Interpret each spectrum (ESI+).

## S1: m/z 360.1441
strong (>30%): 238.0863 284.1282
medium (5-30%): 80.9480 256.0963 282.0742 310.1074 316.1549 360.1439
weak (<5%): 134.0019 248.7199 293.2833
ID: C19H22NO6+; most likely C19H21NO6 as [M+H]+. No structure assigned. Estimated probability 0.94. Observed at 2.0 min.
Peak formulas, by exact mass: 238.0863 = C15H12NO2+; 256.0963 = C15H14NO3+; 284.1282 = C17H18NO3+ (loss of C2H4O3); 310.1074 = C18H16NO4+ (loss of CH6O2); 316.1549 = C18H22NO4+ (loss of CO2); 360.1439 = precursor

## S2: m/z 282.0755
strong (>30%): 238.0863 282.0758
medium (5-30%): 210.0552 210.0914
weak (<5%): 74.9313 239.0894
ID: Composition C16H12NO4+; not identified further. Estimated probability 0.98. Observed at 1.2 min.
Peak formulas, by exact mass: 210.0552 = C13H8NO2+ (loss of C3H4O2); 210.0914 = C14H12NO+ (loss of C2O3); 238.0863 = C15H12NO2+ (loss of CO2); 282.0758 = precursor

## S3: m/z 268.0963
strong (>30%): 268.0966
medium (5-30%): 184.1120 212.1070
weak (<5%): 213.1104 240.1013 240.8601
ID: Composition C16H14NO3+; not identified further. Class: Coumarins and derivatives. Estimated probability 0.99. Observed at 3.7 min.
Possible structures for C16H15NO4 [M+H-H2O]+ (probability): Coumarin 343, O=C(O)c1cc2cc3c4c(c2oc1=O)CCCN4CCC3 0.30; something else 0.70
Peak formulas, by exact mass: 184.1120 = C13H14N+ (loss of C3O3); 212.1070 = C14H14NO+ (loss of C2O2); 240.1013 = C15H14NO2+ (loss of CO); 268.0966 = precursor

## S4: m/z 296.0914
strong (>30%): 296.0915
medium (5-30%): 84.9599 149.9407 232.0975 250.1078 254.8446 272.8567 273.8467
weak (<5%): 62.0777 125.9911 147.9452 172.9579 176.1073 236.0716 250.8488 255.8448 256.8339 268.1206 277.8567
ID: Unassigned. Observed at 2.0 min.

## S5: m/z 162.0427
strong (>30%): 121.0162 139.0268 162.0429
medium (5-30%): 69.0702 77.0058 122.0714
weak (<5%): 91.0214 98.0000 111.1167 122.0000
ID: C6H9KN3+; most likely C6H9N3 as [M+K]+. No structure assigned. Another ion of the same compound would help confirm this. Estimated probability 0.91. Observed at 7.0 min.
Peak formulas, by exact mass: 69.0702 = C5H9+ (loss of CKN3); 121.0162 = C4H6KN2+ (loss of C2H3N); 122.0714 = C6H8N3+ (loss of HK); 162.0429 = precursor

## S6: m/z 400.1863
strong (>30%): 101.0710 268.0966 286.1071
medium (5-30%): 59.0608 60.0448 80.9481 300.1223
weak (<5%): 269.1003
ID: Formula C21H25N3O5 ([M+H]+), rings plus double bonds: 11. No structure assigned. Observed at 3.5 min.
Peak formulas, by exact mass: 59.0608 = C2H7N2+; 60.0448 = C2H6NO+; 101.0710 = C4H9N2O+; 268.0966 = C16H14NO3+; 286.1071 = C16H16NO4+; 300.1223 = C17H18NO4+

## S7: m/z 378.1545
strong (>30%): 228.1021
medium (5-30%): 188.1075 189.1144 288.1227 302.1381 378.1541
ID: Tentative composition C19H24NO7+. Another ion of the same compound would help confirm this. Estimated probability 0.53. Observed at 1.6 min.
Peak formulas, by exact mass: 188.1075 = C12H14NO+; 228.1021 = C14H14NO2+; 288.1227 = C16H18NO4+ (loss of C3H6O3); 302.1381 = C17H20NO4+ (loss of C2H4O3); 378.1541 = precursor

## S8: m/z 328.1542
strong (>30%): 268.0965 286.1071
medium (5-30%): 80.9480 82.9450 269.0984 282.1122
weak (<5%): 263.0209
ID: C19H22NO4+; most likely C19H21NO4 as [M+H]+. No structure assigned. Estimated probability 0.95. Observed at 4.1 min.
Possible structures for C19H21NO4 [M+H]+ (probability): CC(C)OC(=O)c1cc2cc3c4c(c2oc1=O)CCCN4CCC3 0.46; CCCOC(=O)c1cc2cc3c4c(c2oc1=O)CCCN4CCC3 (in silico) 0.03; something else 0.51
Peak formulas, by exact mass: 268.0965 = C16H14NO3+ (loss of C3H8O); 282.1122 = C17H16NO3+ (loss of C2H6O); 286.1071 = C16H16NO4+ (loss of C3H6)

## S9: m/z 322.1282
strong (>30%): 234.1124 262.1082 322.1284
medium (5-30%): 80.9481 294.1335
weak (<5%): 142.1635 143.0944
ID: C16H20NO6+; most likely C16H19NO6 as [M+H]+. No structure assigned. Estimated probability 0.96. Observed at 0.5 min.
Peak formulas, by exact mass: 234.1124 = C13H16NO3+ (loss of C3H4O3); 262.1082 = C14H16NO4+ (loss of C2H4O2); 294.1335 = C15H20NO5+ (loss of CO); 322.1284 = precursor

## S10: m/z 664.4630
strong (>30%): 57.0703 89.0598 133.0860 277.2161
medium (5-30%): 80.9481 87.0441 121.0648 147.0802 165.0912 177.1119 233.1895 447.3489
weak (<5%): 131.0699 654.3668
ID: C34H66NO11+; most likely C34H62O11 as [M+NH4]+. No structure assigned. Estimated probability 0.98. Observed at 4.5 min.
Possible structures for C34H62O11 [M+NH4]+ (probability): Oxtoxynol-10, CC(C)(C)CC(C)(C)c1ccc(OCCOCCOCCOCCOCCOCCOCCOCCOCCOCCO)cc1 0.48; CCCCCCCCc1ccc(OCCOCCOCCOCCOCCOCCOCCOCCOCCOCCO)cc1 0.10; something else 0.42
Peak formulas, by exact mass: 57.0703 = C4H9+; 87.0441 = C4H7O2+; 89.0598 = C4H9O2+; 121.0648 = C8H9O+; 131.0699 = C6H11O3+; 133.0860 = C6H13O3+; 147.0802 = C10H11O+; 165.0912 = C10H13O2+; 177.1119 = C8H17O4+; 233.1895 = C16H25O+; 277.2161 = C18H29O2+

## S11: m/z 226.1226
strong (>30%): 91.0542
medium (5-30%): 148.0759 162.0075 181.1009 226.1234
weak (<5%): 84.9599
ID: Composition C15H16NO+; not identified further. Estimated probability 1.00. Observed at 3.6 min.
Peak formulas, by exact mass: 91.0542 = C7H7+; 148.0759 = C9H10NO+ (loss of C6H6); 181.1009 = C14H13+ (loss of CH3NO); 226.1234 = precursor

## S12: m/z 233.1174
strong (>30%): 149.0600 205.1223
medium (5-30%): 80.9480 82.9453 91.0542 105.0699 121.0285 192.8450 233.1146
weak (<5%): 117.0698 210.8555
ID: Composition C14H17O3+; not identified further. Class: Organooxygen compounds. Estimated probability 1.00. Observed at 3.2 min.
Peak formulas, by exact mass: 91.0542 = C7H7+; 105.0699 = C8H9+; 117.0698 = C9H9+; 121.0285 = C7H5O2+; 149.0600 = C9H9O2+ (loss of C5H8O); 205.1223 = C13H17O2+ (loss of CO); 233.1146 = precursor

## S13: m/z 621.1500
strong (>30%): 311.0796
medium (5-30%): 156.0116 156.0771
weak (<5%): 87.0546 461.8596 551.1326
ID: Composition C24H29N8O8S2+; not identified further. Class: Benzene and substituted derivatives. Estimated probability 0.98. Observed at 2.7 min.
Peak formulas, by exact mass: 87.0546 = C3H7N2O+; 156.0116 = C6H6NO2S+; 156.0771 = C6H10N3O2+

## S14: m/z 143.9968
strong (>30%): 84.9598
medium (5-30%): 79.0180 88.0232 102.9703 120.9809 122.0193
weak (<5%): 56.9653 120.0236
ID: Unknown. Observed at 1.5 min.

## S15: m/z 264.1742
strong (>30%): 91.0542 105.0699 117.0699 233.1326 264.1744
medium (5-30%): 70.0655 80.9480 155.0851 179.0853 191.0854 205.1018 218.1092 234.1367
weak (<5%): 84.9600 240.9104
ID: Composition C19H22N+; not identified further. Class: Dibenzocycloheptenes. Estimated probability 1.00. Observed at 3.0 min.
Peak formulas, by exact mass: 70.0655 = C4H8N+; 91.0542 = C7H7+; 105.0699 = C8H9+; 117.0699 = C9H9+; 155.0851 = C12H11+; 179.0853 = C14H11+ (loss of C5H11N); 191.0854 = C15H11+ (loss of C4H11N); 205.1018 = C16H13+ (loss of C3H9N); 218.1092 = C17H14+•; 233.1326 = C18H17+ (loss of CH5N); 264.1744 = precursor

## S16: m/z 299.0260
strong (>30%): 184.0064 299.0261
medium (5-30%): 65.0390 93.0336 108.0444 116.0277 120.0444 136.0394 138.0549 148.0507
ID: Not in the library, but it fragments like sulfamethizole (Cc1nnc(NS(=O)(=O)c2ccc(N)cc2)s1) offset by +27.9949 = +CO. So [M+H]+ of C10H10N4O3S2. The formula is firmer than the structure. Observed at 2.1 min.
Peak formulas, by exact mass: 65.0390 = C5H5+; 93.0336 = C6H5O+; 108.0444 = C6H6NO+; 116.0277 = C3H6N3S+; 120.0444 = C7H6NO+; 136.0394 = C7H6NO2+; 138.0549 = C7H8NO2+; 148.0507 = C7H6N3O+; 184.0064 = C7H6NO3S+; 299.0261 = precursor

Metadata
Acquired on: Q Exactive
Preparation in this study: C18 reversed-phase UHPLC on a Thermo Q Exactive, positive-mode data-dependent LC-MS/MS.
Sample: method: C18 reversed-phase UHPLC, Q Exactive, positive mode; run type: standard; material: standard mix
Study: EMP 500 Metabolomics
Keywords: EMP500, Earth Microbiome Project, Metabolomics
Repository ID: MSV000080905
